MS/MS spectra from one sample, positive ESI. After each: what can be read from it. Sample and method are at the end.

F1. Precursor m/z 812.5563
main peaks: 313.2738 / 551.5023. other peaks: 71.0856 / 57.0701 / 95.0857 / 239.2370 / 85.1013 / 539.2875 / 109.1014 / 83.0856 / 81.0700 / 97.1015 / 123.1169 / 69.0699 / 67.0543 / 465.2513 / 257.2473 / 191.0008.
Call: Lipid: SQDG 16:0_16:0 (C41H78O12S, [M+NH4]+). Retention time: 10.1 min.
Assigned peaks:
- 57.0701: C4H9+
- 71.0856: C5H11+
- 81.0700: C6H9+
- 83.0856: C6H11+
- 85.1013: C6H13+
- 95.0857: C7H11+
- 97.1015: C7H13+
- 109.1014: C8H13+
- 123.1169: C9H15+
- 239.2370: C16H31O+
- 313.2738: C19H37O3+
- 539.2875: C25H47O10S+
- 551.5023: C35H67O4+

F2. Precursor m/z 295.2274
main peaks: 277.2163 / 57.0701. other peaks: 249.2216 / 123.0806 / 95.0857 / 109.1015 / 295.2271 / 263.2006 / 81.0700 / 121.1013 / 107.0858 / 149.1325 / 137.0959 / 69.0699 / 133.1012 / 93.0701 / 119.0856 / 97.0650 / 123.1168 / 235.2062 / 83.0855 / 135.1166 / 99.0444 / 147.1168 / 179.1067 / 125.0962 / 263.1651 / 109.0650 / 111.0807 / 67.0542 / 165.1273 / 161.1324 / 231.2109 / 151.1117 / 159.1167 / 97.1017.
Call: The ion is C18H31O3+. Estimated probability 1.00. Retention time: 10.1 min.
Assigned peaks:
- 57.0701: C4H9+
- 67.0542: C5H7+
- 69.0699: C5H9+
- 81.0700: C6H9+
- 83.0855: C6H11+
- 93.0701: C7H9+
- 95.0857: C7H11+
- 97.0650: C6H9O+
- 97.1017: C7H13+
- 99.0444: C5H7O2+
- 107.0858: C8H11+
- 109.0650: C7H9O+
- 109.1015: C8H13+
- 111.0807: C7H11O+
- 119.0856: C9H11+
- 121.1013: C9H13+
- 123.1168: C9H15+
- 125.0962: C8H13O+
- 133.1012: C10H13+
- 135.1166: C10H15+
- 137.0959: C9H13O+
- 147.1168: C11H15+
- 149.1325: C11H17+
- 151.1117: C10H15O+
- 159.1167: C12H15+
- 161.1324: C12H17+
- 165.1273: C11H17O+
- 179.1067: C11H15O2+
- 231.2109: C17H27+ (CH2O2 + H2O lost)
- 235.2062: C16H27O+ (C2H4O2 lost)
- 249.2216: C17H29O+ (CH2O2 lost)
- 263.2006: C17H27O2+ (CH4O lost)
- 277.2163: C18H29O2+ (H2O lost)
- 295.2271: precursor

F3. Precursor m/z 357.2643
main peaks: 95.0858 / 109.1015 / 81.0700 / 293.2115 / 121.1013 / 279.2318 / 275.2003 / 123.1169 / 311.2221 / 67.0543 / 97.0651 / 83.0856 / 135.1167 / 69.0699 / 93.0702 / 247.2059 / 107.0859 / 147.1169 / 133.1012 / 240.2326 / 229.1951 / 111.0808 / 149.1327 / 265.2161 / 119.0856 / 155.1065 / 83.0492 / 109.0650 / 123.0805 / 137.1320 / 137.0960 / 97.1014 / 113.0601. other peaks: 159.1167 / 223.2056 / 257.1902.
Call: C20H37O5+; most likely C20H36O5 as [M+H]+. No structure assigned. Estimated probability 0.85. Retention time: 10.1 min.
Assigned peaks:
- 67.0543: C5H7+
- 69.0699: C5H9+
- 81.0700: C6H9+
- 83.0492: C5H7O+
- 83.0856: C6H11+
- 93.0702: C7H9+
- 95.0858: C7H11+
- 97.0651: C6H9O+
- 97.1014: C7H13+
- 107.0859: C8H11+
- 109.0650: C7H9O+
- 109.1015: C8H13+
- 111.0808: C7H11O+
- 113.0601: C6H9O2+
- 119.0856: C9H11+
- 121.1013: C9H13+
- 123.1169: C9H15+
- 133.1012: C10H13+
- 135.1167: C10H15+
- 137.0960: C9H13O+
- 137.1320: C10H17+
- 147.1169: C11H15+
- 149.1327: C11H17+
- 155.1065: C9H15O2+
- 159.1167: C12H15+
- 223.2056: C15H27O+
- 229.1951: C17H25+
- 247.2059: C17H27O+
- 257.1902: C18H25O+
- 265.2161: C17H29O2+ (C3H8O3 lost)
- 275.2003: C18H27O2+ (C2H10O3 lost)
- 279.2318: C18H31O2+ (C2H6O3 lost)
- 293.2115: C18H29O3+ (C2H8O2 lost)
- 311.2221: C18H31O4+ (C2H6O lost)

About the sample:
Listed for the study as a whole: environmental samples, Synechococcus
Mass spectrometer: Q Exactive
Study design: An interlaboratory ring trial of non-targeted LC-MS/MS for dissolved organic matter. Seawater DOM extract was mixed with different proportions of Synechococcus algal extract and compared with an algae-only sample and a process blank with standards.
Sample: material: marine DOM extract only; method: positive mode, Q Exactive, MS2 DDA
Project: DOM LCMS Interlab Ring Trial - Lab 2
